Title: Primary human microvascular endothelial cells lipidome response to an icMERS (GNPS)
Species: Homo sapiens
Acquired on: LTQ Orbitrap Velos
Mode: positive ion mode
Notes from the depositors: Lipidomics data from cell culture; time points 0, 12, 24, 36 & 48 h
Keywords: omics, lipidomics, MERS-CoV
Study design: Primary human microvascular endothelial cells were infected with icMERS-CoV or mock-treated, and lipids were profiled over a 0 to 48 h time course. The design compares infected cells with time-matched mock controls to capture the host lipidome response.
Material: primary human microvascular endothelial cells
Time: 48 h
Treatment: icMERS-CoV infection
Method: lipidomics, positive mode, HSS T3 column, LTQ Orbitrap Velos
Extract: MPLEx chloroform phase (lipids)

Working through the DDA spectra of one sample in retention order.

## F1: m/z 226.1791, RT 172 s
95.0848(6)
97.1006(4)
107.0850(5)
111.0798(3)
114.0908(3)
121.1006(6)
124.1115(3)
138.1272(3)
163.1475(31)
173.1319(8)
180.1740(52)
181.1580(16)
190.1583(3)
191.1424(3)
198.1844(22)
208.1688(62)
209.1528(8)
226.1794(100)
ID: Ion formula C13H24NO2+; adduct and structure open.
Fragment ions: m/z 95.0848 C7H11+; m/z 97.1006 C7H13+; m/z 107.0850 C8H11+; m/z 111.0798 C7H11O+; m/z 114.0908 C6H12NO+; m/z 121.1006 C9H13+; m/z 124.1115 C8H14N+; m/z 138.1272 C9H16N+ (C4H8O2 lost); m/z 163.1475 C12H19+ (CH5NO2 lost); m/z 173.1319 C13H17+ (2 H2O + NH3 lost); m/z 180.1740 C12H22N+ (CH2O2 lost); m/z 181.1580 C12H21O+ (CH3NO lost); m/z 190.1583 C13H20N+ (2 H2O lost); m/z 191.1424 C13H19O+ (H2O + NH3 lost); m/z 198.1844 C12H24NO+ (CO lost); m/z 208.1688 C13H22NO+ (H2O lost); m/z 209.1528 C13H21O2+ (NH3 lost); m/z 226.1794 precursor

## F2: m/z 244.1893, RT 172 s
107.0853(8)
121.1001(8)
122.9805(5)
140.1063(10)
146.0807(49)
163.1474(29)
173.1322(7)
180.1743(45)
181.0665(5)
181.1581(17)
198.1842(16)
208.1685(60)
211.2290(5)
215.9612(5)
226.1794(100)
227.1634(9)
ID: Ion formula C13H26NO3+; adduct and structure open.
Fragment ions: m/z 107.0853 C8H11+; m/z 121.1001 C9H13+; m/z 140.1063 C8H14NO+; m/z 146.0807 C6H12NO3+ (C7H14 lost); m/z 163.1474 C12H19+ (CH7NO3 lost); m/z 173.1322 C13H17+ (H9NO3 lost); m/z 180.1743 C12H22N+ (CH2O2 + H2O lost); m/z 181.1581 C12H21O+ (CH5NO2 lost); m/z 198.1842 C12H24NO+ (CH2O2 lost); m/z 208.1685 C13H22NO+ (2 H2O lost); m/z 226.1794 C13H24NO2+ (H2O lost); m/z 227.1634 C13H23O3+ (NH3 lost)

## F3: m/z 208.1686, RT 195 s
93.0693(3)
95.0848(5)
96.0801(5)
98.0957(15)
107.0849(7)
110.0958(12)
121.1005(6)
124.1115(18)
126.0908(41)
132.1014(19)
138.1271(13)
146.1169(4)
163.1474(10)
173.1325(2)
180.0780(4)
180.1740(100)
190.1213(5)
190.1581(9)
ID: Ion formula C13H22NO+; adduct and structure open.
Fragment ions: m/z 95.0848 C7H11+; m/z 96.0801 C6H10N+; m/z 98.0957 C6H12N+; m/z 107.0849 C8H11+; m/z 110.0958 C7H12N+ (C6H10O lost); m/z 121.1005 C9H13+ (C4H9NO lost); m/z 124.1115 C8H14N+ (C5H8O lost); m/z 126.0908 C7H12NO+ (C6H10 lost); m/z 138.1271 C9H16N+ (C4H6O lost); m/z 163.1474 C12H19+ (CH3NO lost); m/z 180.1740 C12H22N+ (CO lost); m/z 190.1581 C13H20N+ (H2O lost)

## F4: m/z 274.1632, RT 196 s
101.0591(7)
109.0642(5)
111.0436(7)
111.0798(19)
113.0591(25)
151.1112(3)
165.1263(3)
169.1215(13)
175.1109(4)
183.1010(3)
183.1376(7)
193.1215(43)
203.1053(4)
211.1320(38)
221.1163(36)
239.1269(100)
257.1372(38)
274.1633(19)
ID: C13H24NO5+; most likely C13H20O5 as [M+NH4]+. No structure assigned.
Ranked candidates for C13H20O5 [M+NH4]+: 23% CC1CC(C)(C2OC(=O)C(C)C(O)C2C)OC1=O; 8% CC(=O)C1(C)CC2(O)CC(C)(C(C)=O)OC2(C)O1; 69% other
Fragment ions: m/z 101.0591 C5H9O2+; m/z 109.0642 C7H9O+; m/z 111.0436 C6H7O2+; m/z 111.0798 C7H11O+; m/z 113.0591 C6H9O2+; m/z 169.1215 C10H17O2+; m/z 183.1376 C11H19O2+ (C2H5NO3 lost); m/z 193.1215 C12H17O2+ (CH7NO3 lost); m/z 211.1320 C12H19O3+ (CH5NO2 lost); m/z 221.1163 C13H17O3+ (2 H2O + NH3 lost); m/z 239.1269 C13H19O4+ (H2O + NH3 lost); m/z 257.1372 C13H21O5+ (NH3 lost); m/z 274.1633 precursor

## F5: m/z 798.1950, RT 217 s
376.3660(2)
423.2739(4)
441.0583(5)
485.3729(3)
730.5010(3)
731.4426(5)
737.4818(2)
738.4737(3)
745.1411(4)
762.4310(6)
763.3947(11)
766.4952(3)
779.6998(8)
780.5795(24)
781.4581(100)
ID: Unknown.

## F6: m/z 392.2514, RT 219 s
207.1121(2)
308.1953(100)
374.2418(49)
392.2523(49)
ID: C21H34N3O4+; most likely C21H33N3O4 as [M+H]+. No structure assigned. Class: Benzene and substituted derivatives.
Ranked candidates for C21H33N3O4 [M+H]+: 4% CC(C)(C)C(=O)Nc1cc(NC(=O)C(C)(C)C)c(O)c(NC(=O)C(C)(C)C)c1 (in silico); 4% CC(C)CC(=O)Nc1cc(NC(=O)CC(C)C)c(O)c(NC(=O)CC(C)C)c1 (in silico); 3% CCCCC(=O)Nc1cc(NC(=O)CCCC)c(O)c(NC(=O)CCCC)c1 (in silico); 89% other
Fragment ions: m/z 308.1953 C16H26N3O3+ (C5H8O lost); m/z 374.2418 C21H32N3O3+ (H2O lost); m/z 392.2523 precursor

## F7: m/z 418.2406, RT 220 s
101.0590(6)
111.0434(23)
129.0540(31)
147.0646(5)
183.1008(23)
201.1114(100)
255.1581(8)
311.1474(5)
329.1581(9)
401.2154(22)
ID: [M+NH4]+ of C20H32O8. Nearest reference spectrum (AA-BD)2 cylic, C1CCC(=O)OCCCCOC(=O)CCCCC(=O)OCCCCOC(=O)C1; the fit is partial, so an isomer is as likely.
Fragment ions: m/z 101.0590 C5H9O2+; m/z 111.0434 C6H7O2+; m/z 129.0540 C6H9O3+; m/z 147.0646 C6H11O4+; m/z 183.1008 C10H15O3+; m/z 201.1114 C10H17O4+; m/z 255.1581 C14H23O4+; m/z 401.2154 C20H33O8+ (NH3 lost)

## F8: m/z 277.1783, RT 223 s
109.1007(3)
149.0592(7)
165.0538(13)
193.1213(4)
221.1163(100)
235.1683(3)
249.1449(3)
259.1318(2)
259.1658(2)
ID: Ion formula C17H25O3+; adduct and structure open.
Fragment ions: m/z 149.0592 C9H9O2+; m/z 165.0538 C9H9O3+; m/z 221.1163 C13H17O3+ (C4H8 lost)

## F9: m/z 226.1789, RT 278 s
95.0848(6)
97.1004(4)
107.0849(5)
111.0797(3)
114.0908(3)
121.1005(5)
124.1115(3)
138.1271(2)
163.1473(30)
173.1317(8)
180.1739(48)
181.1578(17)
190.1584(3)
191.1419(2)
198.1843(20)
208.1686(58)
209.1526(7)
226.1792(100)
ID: Ion formula C13H24NO2+; adduct and structure open.
Fragment ions: m/z 95.0848 C7H11+; m/z 97.1004 C7H13+; m/z 107.0849 C8H11+; m/z 111.0797 C7H11O+; m/z 114.0908 C6H12NO+; m/z 121.1005 C9H13+; m/z 124.1115 C8H14N+; m/z 138.1271 C9H16N+ (C4H8O2 lost); m/z 163.1473 C12H19+ (CH5NO2 lost); m/z 173.1317 C13H17+ (2 H2O + NH3 lost); m/z 180.1739 C12H22N+ (CH2O2 lost); m/z 181.1578 C12H21O+ (CH3NO lost); m/z 190.1584 C13H20N+ (2 H2O lost); m/z 198.1843 C12H24NO+ (CO lost); m/z 208.1686 C13H22NO+ (H2O lost); m/z 209.1526 C13H21O2+ (NH3 lost); m/z 226.1792 precursor

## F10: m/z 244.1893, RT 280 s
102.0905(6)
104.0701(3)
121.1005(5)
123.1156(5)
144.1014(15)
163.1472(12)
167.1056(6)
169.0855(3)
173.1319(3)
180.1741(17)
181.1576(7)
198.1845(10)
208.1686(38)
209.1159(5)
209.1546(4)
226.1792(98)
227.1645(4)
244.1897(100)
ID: C13H26NO3+; most likely C13H25NO3 as [M+H]+. No structure assigned.
Ranked candidates for C13H25NO3 [M+H]+: 8% 13-amino-13-oxotridecanoic acid, NC(=O)CCCCCCCCCCCC(=O)O (in silico); 5% N-Undecanoylglycine, CCCCCCCCCCC(=O)NCC(=O)O; 4% NCCCC(=O)CCCCCCCCC(=O)O (in silico); 83% other
Fragment ions: m/z 102.0905 C5H12NO+; m/z 121.1005 C9H13+; m/z 123.1156 C9H15+; m/z 144.1014 C7H14NO2+; m/z 163.1472 C12H19+ (CH7NO3 lost); m/z 167.1056 C10H15O2+ (C3H11NO lost); m/z 180.1741 C12H22N+ (CH2O2 + H2O lost); m/z 181.1576 C12H21O+ (CH5NO2 lost); m/z 198.1845 C12H24NO+ (CH2O2 lost); m/z 208.1686 C13H22NO+ (2 H2O lost); m/z 226.1792 C13H24NO2+ (H2O lost); m/z 244.1897 precursor

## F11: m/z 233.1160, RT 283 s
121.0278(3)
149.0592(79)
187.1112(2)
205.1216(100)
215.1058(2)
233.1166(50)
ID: Ion formula C14H17O3+; adduct and structure open.
Fragment ions: m/z 149.0592 C9H9O2+ (C5H8O lost); m/z 205.1216 C13H17O2+ (CO lost); m/z 233.1166 precursor

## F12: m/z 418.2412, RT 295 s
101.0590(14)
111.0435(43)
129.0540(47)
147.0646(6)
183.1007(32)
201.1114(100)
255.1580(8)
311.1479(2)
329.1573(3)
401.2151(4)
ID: Level 3: C20H32O8 | [M+NH4]+ | (AA-BD)2 cylic or isomer | C1(=O)CCCCC(=O)OCCCCOC(=O)CCCCC(=O)OCCCCO1.
Fragment ions: m/z 101.0590 C5H9O2+; m/z 111.0435 C6H7O2+; m/z 129.0540 C6H9O3+; m/z 147.0646 C6H11O4+; m/z 183.1007 C10H15O3+; m/z 201.1114 C10H17O4+; m/z 255.1580 C14H23O4+; m/z 401.2151 C20H33O8+ (NH3 lost)

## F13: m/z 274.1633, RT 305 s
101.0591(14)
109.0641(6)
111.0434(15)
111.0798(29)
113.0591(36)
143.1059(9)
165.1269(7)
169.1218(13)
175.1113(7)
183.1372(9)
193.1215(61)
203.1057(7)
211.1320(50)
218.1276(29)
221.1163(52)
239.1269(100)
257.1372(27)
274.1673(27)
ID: C13H24NO5+; most likely C13H20O5 as [M+NH4]+. No structure assigned.
Ranked candidates for C13H20O5 [M+NH4]+: 20% CC1CC(C)(C2OC(=O)C(C)C(O)C2C)OC1=O; 8% CC(=O)C1(C)CC2(O)CC(C)(C(C)=O)OC2(C)O1; 72% other
Fragment ions: m/z 101.0591 C5H9O2+; m/z 109.0641 C7H9O+; m/z 111.0434 C6H7O2+; m/z 111.0798 C7H11O+; m/z 113.0591 C6H9O2+; m/z 143.1059 C8H15O2+; m/z 165.1269 C11H17O+; m/z 169.1218 C10H17O2+; m/z 175.1113 C12H15O+ (CH9NO4 lost); m/z 183.1372 C11H19O2+ (C2H5NO3 lost); m/z 193.1215 C12H17O2+ (CH7NO3 lost); m/z 203.1057 C13H15O2+ (H9NO3 lost); m/z 211.1320 C12H19O3+ (CH5NO2 lost); m/z 221.1163 C13H17O3+ (2 H2O + NH3 lost); m/z 239.1269 C13H19O4+ (H2O + NH3 lost); m/z 257.1372 C13H21O5+ (NH3 lost)

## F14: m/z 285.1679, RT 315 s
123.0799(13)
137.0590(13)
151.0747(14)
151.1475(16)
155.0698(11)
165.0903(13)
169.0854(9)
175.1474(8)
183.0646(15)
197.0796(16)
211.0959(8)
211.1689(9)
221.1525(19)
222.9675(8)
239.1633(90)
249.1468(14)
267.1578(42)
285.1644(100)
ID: No annotation.

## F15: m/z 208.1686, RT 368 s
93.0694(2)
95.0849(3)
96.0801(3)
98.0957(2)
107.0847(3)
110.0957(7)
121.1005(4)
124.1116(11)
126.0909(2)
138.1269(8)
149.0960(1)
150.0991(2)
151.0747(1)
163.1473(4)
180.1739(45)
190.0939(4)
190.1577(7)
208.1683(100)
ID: Ion formula C13H22NO+; adduct and structure open.
Fragment ions: m/z 93.0694 C7H9+; m/z 95.0849 C7H11+; m/z 96.0801 C6H10N+; m/z 98.0957 C6H12N+; m/z 107.0847 C8H11+; m/z 110.0957 C7H12N+ (C6H10O lost); m/z 121.1005 C9H13+ (C4H9NO lost); m/z 124.1116 C8H14N+ (C5H8O lost); m/z 126.0909 C7H12NO+ (C6H10 lost); m/z 138.1269 C9H16N+ (C4H6O lost); m/z 163.1473 C12H19+ (CH3NO lost); m/z 180.1739 C12H22N+ (CO lost); m/z 190.1577 C13H20N+ (H2O lost); m/z 208.1683 precursor

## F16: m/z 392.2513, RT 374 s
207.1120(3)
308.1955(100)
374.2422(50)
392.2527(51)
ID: C21H34N3O4+; most likely C21H33N3O4 as [M+H]+. No structure assigned. Class: Benzene and substituted derivatives.
Ranked candidates for C21H33N3O4 [M+H]+: 4% CC(C)(C)C(=O)Nc1cc(NC(=O)C(C)(C)C)c(O)c(NC(=O)C(C)(C)C)c1 (in silico); 4% CC(C)CC(=O)Nc1cc(NC(=O)CC(C)C)c(O)c(NC(=O)CC(C)C)c1 (in silico); 3% CCCCC(=O)Nc1cc(NC(=O)CCCC)c(O)c(NC(=O)CCCC)c1 (in silico); 89% other
Fragment ions: m/z 308.1955 C16H26N3O3+ (C5H8O lost); m/z 374.2422 C21H32N3O3+ (H2O lost); m/z 392.2527 precursor

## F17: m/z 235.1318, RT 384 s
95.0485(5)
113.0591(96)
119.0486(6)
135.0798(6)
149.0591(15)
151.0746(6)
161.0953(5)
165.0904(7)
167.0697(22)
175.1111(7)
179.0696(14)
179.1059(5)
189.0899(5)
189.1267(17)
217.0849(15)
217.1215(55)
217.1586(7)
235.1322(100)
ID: Ion formula C14H19O3+; adduct and structure open.
Fragment ions: m/z 95.0485 C6H7O+; m/z 113.0591 C6H9O2+; m/z 119.0486 C8H7O+; m/z 135.0798 C9H11O+; m/z 149.0591 C9H9O2+ (C5H10O lost); m/z 151.0746 C9H11O2+ (C5H8O lost); m/z 161.0953 C11H13O+ (C3H6O2 lost); m/z 165.0904 C10H13O2+ (C4H6O lost); m/z 167.0697 C9H11O3+ (C5H8 lost); m/z 175.1111 C12H15O+ (C2H4O2 lost); m/z 179.0696 C10H11O3+ (C4H8 lost); m/z 179.1059 C11H15O2+ (C3H4O lost); m/z 189.0899 C12H13O2+ (C2H6O lost); m/z 189.1267 C13H17O+ (CH2O2 lost); m/z 217.1215 C14H17O2+ (H2O lost); m/z 235.1322 precursor

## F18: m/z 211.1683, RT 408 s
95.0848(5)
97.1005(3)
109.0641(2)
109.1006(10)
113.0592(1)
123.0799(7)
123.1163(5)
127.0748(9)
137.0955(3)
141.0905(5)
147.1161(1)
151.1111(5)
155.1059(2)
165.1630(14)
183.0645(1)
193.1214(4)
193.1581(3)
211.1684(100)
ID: C13H23O2+; most likely C13H22O2 as [M+H]+. No structure assigned.
Ranked candidates for C13H22O2 [M+H]+: 17% 2-heptyl-3,4-dimethyl-2H-furan-5-one, CCCCCCCC1OC(=O)C(C)=C1C; 4% 5-methyl-3-(5-methylheptyl)furan-2(5H)-one, CCC(C)CCCCC1=CC(C)OC1=O; 3% 3-nonylideneoxolan-2-one, CCCCCCCCC=C1CCOC1=O; 76% other
Fragment ions: m/z 95.0848 C7H11+; m/z 97.1005 C7H13+; m/z 109.0641 C7H9O+; m/z 109.1006 C8H13+; m/z 113.0592 C6H9O2+ (C7H14 lost); m/z 123.0799 C8H11O+ (C5H12O lost); m/z 123.1163 C9H15+ (C4H8O2 lost); m/z 127.0748 C7H11O2+ (C6H12 lost); m/z 137.0955 C9H13O+ (C4H10O lost); m/z 141.0905 C8H13O2+ (C5H10 lost); m/z 147.1161 C11H15+ (C2H8O2 lost); m/z 151.1111 C10H15O+ (C3H8O lost); m/z 155.1059 C9H15O2+ (C4H8 lost); m/z 165.1630 C12H21+ (CH2O2 lost); m/z 193.1581 C13H21O+ (H2O lost); m/z 211.1684 precursor

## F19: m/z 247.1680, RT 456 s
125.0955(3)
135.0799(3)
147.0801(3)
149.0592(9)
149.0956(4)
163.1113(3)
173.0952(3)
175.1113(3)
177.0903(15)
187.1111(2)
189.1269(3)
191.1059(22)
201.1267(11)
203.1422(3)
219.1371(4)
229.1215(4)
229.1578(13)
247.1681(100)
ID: Ion formula C16H23O2+; adduct and structure open.
Fragment ions: m/z 125.0955 C8H13O+; m/z 135.0799 C9H11O+; m/z 147.0801 C10H11O+; m/z 149.0592 C9H9O2+ (C7H14 lost); m/z 149.0956 C10H13O+ (C6H10O lost); m/z 163.1113 C11H15O+ (C5H8O lost); m/z 173.0952 C12H13O+ (C4H10O lost); m/z 175.1113 C12H15O+ (C4H8O lost); m/z 177.0903 C11H13O2+ (C5H10 lost); m/z 187.1111 C13H15O+ (C3H8O lost); m/z 189.1269 C13H17O+ (C3H6O lost); m/z 191.1059 C12H15O2+ (C4H8 lost); m/z 201.1267 C14H17O+ (C2H6O lost); m/z 203.1422 C14H19O+ (C2H4O lost); m/z 219.1371 C14H19O2+ (C2H4 lost); m/z 229.1578 C16H21O+ (H2O lost); m/z 247.1681 precursor

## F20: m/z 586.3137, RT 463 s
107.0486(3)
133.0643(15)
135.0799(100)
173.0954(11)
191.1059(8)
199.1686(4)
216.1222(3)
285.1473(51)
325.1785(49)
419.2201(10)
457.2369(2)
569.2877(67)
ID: Ion formula C36H44NO6+; adduct and structure open.
Fragment ions: m/z 133.0643 C9H9O+; m/z 135.0799 C9H11O+; m/z 173.0954 C12H13O+; m/z 191.1059 C12H15O2+; m/z 199.1686 C12H23O2+; m/z 285.1473 C18H21O3+; m/z 325.1785 C21H25O3+; m/z 419.2201 C27H31O4+; m/z 569.2877 C36H41O6+ (NH3 lost)

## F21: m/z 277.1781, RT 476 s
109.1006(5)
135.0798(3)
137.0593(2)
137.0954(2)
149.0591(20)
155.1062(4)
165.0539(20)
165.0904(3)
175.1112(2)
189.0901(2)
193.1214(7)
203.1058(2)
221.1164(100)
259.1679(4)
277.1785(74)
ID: Ion formula C17H25O3+; adduct and structure open.
Fragment ions: m/z 109.1006 C8H13+; m/z 149.0591 C9H9O2+; m/z 165.0539 C9H9O3+; m/z 193.1214 C12H17O2+ (C5H8O lost); m/z 221.1164 C13H17O3+ (C4H8 lost); m/z 259.1679 C17H23O2+ (H2O lost); m/z 277.1785 precursor

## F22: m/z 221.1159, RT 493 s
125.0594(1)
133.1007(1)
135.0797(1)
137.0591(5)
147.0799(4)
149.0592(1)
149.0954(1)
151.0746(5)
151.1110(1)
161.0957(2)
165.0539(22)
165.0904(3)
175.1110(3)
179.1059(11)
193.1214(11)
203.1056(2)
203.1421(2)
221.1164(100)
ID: Ion formula C13H17O3+; adduct and structure open.
Fragment ions: m/z 135.0797 C9H11O+ (C4H6O2 lost); m/z 137.0591 C8H9O2+ (C5H8O lost); m/z 147.0799 C10H11O+ (C3H6O2 lost); m/z 149.0592 C9H9O2+ (C4H8O lost); m/z 149.0954 C10H13O+ (C3H4O2 lost); m/z 151.0746 C9H11O2+ (C4H6O lost); m/z 151.1110 C10H15O+ (C3H2O2 lost); m/z 161.0957 C11H13O+ (C2H4O2 lost); m/z 165.0539 C9H9O3+ (C4H8 lost); m/z 165.0904 C10H13O2+ (C3H4O lost); m/z 175.1110 C12H15O+ (CH2O2 lost); m/z 179.1059 C11H15O2+ (C2H2O lost); m/z 193.1214 C12H17O2+ (CO lost); m/z 203.1056 C13H15O2+ (H2O lost); m/z 221.1164 precursor

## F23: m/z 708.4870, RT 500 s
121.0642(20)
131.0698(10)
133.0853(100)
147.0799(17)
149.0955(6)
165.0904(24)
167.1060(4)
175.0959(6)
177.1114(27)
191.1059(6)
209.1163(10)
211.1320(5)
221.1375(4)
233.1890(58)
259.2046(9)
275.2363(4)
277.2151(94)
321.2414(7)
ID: C36H70NO12+; most likely C36H66O12 as [M+NH4]+. No structure assigned.
Ranked candidates for C36H66O12 [M+NH4]+: 44% Octoxynol-11, CC(C)(C)CC(C)(C)c1ccc(OCCOCCOCCOCCOCCOCCOCCOCCOCCOCCOCCO)cc1; 20% CCCCCCCCc1ccc(OCCOCCOCCOCCOCCOCCOCCOCCOCCOCCOCCO)cc1; 36% other
Fragment ions: m/z 121.0642 C8H9O+; m/z 131.0698 C6H11O3+; m/z 133.0853 C6H13O3+; m/z 147.0799 C10H11O+; m/z 149.0955 C10H13O+; m/z 165.0904 C10H13O2+; m/z 167.1060 C10H15O2+; m/z 175.0959 C8H15O4+; m/z 177.1114 C8H17O4+; m/z 191.1059 C12H15O2+; m/z 209.1163 C12H17O3+; m/z 211.1320 C12H19O3+; m/z 221.1375 C10H21O5+; m/z 233.1890 C16H25O+; m/z 259.2046 C18H27O+; m/z 275.2363 C19H31O+; m/z 277.2151 C18H29O2+; m/z 321.2414 C20H33O3+

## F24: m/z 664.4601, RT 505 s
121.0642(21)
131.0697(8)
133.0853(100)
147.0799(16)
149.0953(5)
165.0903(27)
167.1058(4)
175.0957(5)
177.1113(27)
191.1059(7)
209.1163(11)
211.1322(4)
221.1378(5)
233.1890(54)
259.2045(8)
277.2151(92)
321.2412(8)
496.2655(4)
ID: C34H66NO11+; most likely C34H62O11 as [M+NH4]+. No structure assigned.
Ranked candidates for C34H62O11 [M+NH4]+: 47% Oxtoxynol-10, CC(C)(C)CC(C)(C)c1ccc(OCCOCCOCCOCCOCCOCCOCCOCCOCCOCCO)cc1; 9% CCCCCCCCc1ccc(OCCOCCOCCOCCOCCOCCOCCOCCOCCOCCO)cc1; 3% CCCCCC(C)(C)c1ccc(OCCOCCOCCOCCOCCOCCOCCOCCOCCOCCO)cc1; 41% other
Fragment ions: m/z 121.0642 C8H9O+; m/z 131.0697 C6H11O3+; m/z 133.0853 C6H13O3+; m/z 147.0799 C10H11O+; m/z 149.0953 C10H13O+; m/z 165.0903 C10H13O2+; m/z 167.1058 C10H15O2+; m/z 175.0957 C8H15O4+; m/z 177.1113 C8H17O4+; m/z 191.1059 C12H15O2+; m/z 209.1163 C12H17O3+; m/z 221.1378 C10H21O5+; m/z 233.1890 C16H25O+; m/z 259.2045 C18H27O+; m/z 277.2151 C18H29O2+; m/z 321.2412 C20H33O3+

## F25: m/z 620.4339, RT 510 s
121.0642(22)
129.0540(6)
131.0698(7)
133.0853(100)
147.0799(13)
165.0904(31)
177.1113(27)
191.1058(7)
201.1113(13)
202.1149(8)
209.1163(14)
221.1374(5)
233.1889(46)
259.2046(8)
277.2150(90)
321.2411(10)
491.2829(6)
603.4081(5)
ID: C32H62NO10+; most likely C32H58O10 as [M+NH4]+. No structure assigned. Class: Benzene and substituted derivatives.
Ranked candidates for C32H58O10 [M+NH4]+: 44% Igepal CA, CC(C)(C)CC(C)(C)c1ccc(OCCOCCOCCOCCOCCOCCOCCOCCOCCO)cc1; 14% CCCCCCCCc1ccc(OCCOCCOCCOCCOCCOCCOCCOCCOCCO)cc1; 42% other
Fragment ions: m/z 121.0642 C8H9O+; m/z 129.0540 C6H9O3+; m/z 131.0698 C6H11O3+; m/z 133.0853 C6H13O3+; m/z 147.0799 C10H11O+; m/z 165.0904 C10H13O2+; m/z 177.1113 C8H17O4+; m/z 191.1058 C12H15O2+; m/z 201.1113 C10H17O4+; m/z 209.1163 C12H17O3+; m/z 221.1374 C10H21O5+; m/z 233.1889 C16H25O+; m/z 259.2046 C18H27O+; m/z 277.2150 C18H29O2+; m/z 321.2411 C20H33O3+; m/z 491.2829 C24H43O10+; m/z 603.4081 C32H59O10+ (NH3 lost)

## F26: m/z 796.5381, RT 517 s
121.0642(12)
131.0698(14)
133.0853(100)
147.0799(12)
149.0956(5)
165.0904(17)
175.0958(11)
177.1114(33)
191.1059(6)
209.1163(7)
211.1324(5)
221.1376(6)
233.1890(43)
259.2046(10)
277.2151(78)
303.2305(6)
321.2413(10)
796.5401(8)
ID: C40H78NO14+; most likely C40H74O14 as [M+NH4]+. No structure assigned.
Ranked candidates for C40H74O14 [M+NH4]+: 46% Triton X-100.13, CC(C)(C)CC(C)(C)c1ccc(OCCOCCOCCOCCOCCOCCOCCOCCOCCOCCOCCOCCOCCO)cc1; 13% CCCCCCCCc1ccc(OCCOCCOCCOCCOCCOCCOCCOCCOCCOCCOCCOCCOCCO)cc1; 41% other
Fragment ions: m/z 121.0642 C8H9O+; m/z 131.0698 C6H11O3+; m/z 133.0853 C6H13O3+; m/z 147.0799 C10H11O+; m/z 149.0956 C10H13O+; m/z 165.0904 C10H13O2+; m/z 175.0958 C8H15O4+; m/z 177.1114 C8H17O4+; m/z 191.1059 C12H15O2+; m/z 209.1163 C12H17O3+; m/z 211.1324 C12H19O3+; m/z 221.1376 C10H21O5+; m/z 233.1890 C16H25O+; m/z 259.2046 C18H27O+; m/z 277.2151 C18H29O2+; m/z 303.2305 C20H31O2+; m/z 321.2413 C20H33O3+; m/z 796.5401 precursor

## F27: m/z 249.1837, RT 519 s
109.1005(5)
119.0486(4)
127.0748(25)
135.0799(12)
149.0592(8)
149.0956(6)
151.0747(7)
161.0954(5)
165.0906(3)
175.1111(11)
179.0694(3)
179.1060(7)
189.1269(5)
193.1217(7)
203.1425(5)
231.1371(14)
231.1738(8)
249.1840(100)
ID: C16H25O2+; most likely C16H24O2 as [M+H]+. No structure assigned.
Fragment ions: m/z 109.1005 C8H13+; m/z 119.0486 C8H7O+; m/z 127.0748 C7H11O2+; m/z 135.0799 C9H11O+; m/z 149.0592 C9H9O2+; m/z 149.0956 C10H13O+; m/z 151.0747 C9H11O2+ (C7H14 lost); m/z 161.0954 C11H13O+ (C5H12O lost); m/z 165.0906 C10H13O2+ (C6H12 lost); m/z 175.1111 C12H15O+ (C4H10O lost); m/z 179.1060 C11H15O2+ (C5H10 lost); m/z 189.1269 C13H17O+ (C3H8O lost); m/z 193.1217 C12H17O2+ (C4H8 lost); m/z 203.1425 C14H19O+ (C2H6O lost); m/z 231.1738 C16H23O+ (H2O lost); m/z 249.1840 precursor

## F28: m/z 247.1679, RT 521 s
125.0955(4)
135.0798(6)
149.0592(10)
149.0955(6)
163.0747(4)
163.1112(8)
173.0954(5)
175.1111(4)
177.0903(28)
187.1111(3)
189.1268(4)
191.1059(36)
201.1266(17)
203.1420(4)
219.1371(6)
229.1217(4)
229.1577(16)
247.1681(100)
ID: Ion formula C16H23O2+; adduct and structure open.
Fragment ions: m/z 125.0955 C8H13O+; m/z 135.0798 C9H11O+; m/z 149.0592 C9H9O2+ (C7H14 lost); m/z 149.0955 C10H13O+ (C6H10O lost); m/z 163.0747 C10H11O2+ (C6H12 lost); m/z 163.1112 C11H15O+ (C5H8O lost); m/z 173.0954 C12H13O+ (C4H10O lost); m/z 175.1111 C12H15O+ (C4H8O lost); m/z 177.0903 C11H13O2+ (C5H10 lost); m/z 187.1111 C13H15O+ (C3H8O lost); m/z 189.1268 C13H17O+ (C3H6O lost); m/z 191.1059 C12H15O2+ (C4H8 lost); m/z 201.1266 C14H17O+ (C2H6O lost); m/z 203.1420 C14H19O+ (C2H4O lost); m/z 219.1371 C14H19O2+ (C2H4 lost); m/z 229.1577 C16H21O+ (H2O lost); m/z 247.1681 precursor

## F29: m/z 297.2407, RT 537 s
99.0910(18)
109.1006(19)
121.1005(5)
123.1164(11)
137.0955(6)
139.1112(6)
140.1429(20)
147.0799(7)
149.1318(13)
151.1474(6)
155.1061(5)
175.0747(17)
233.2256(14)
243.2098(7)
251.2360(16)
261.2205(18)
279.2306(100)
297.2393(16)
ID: Ion formula C18H33O3+; adduct and structure open.
Fragment ions: m/z 109.1006 C8H13+; m/z 121.1005 C9H13+; m/z 123.1164 C9H15+; m/z 137.0955 C9H13O+; m/z 139.1112 C9H15O+; m/z 147.0799 C10H11O+; m/z 149.1318 C11H17+; m/z 151.1474 C11H19+; m/z 155.1061 C9H15O2+; m/z 233.2256 C17H29+ (CH2O2 + H2O lost); m/z 243.2098 C18H27+ (3 H2O lost); m/z 251.2360 C17H31O+ (CH2O2 lost); m/z 261.2205 C18H29O+ (2 H2O lost); m/z 279.2306 C18H31O2+ (H2O lost); m/z 297.2393 precursor
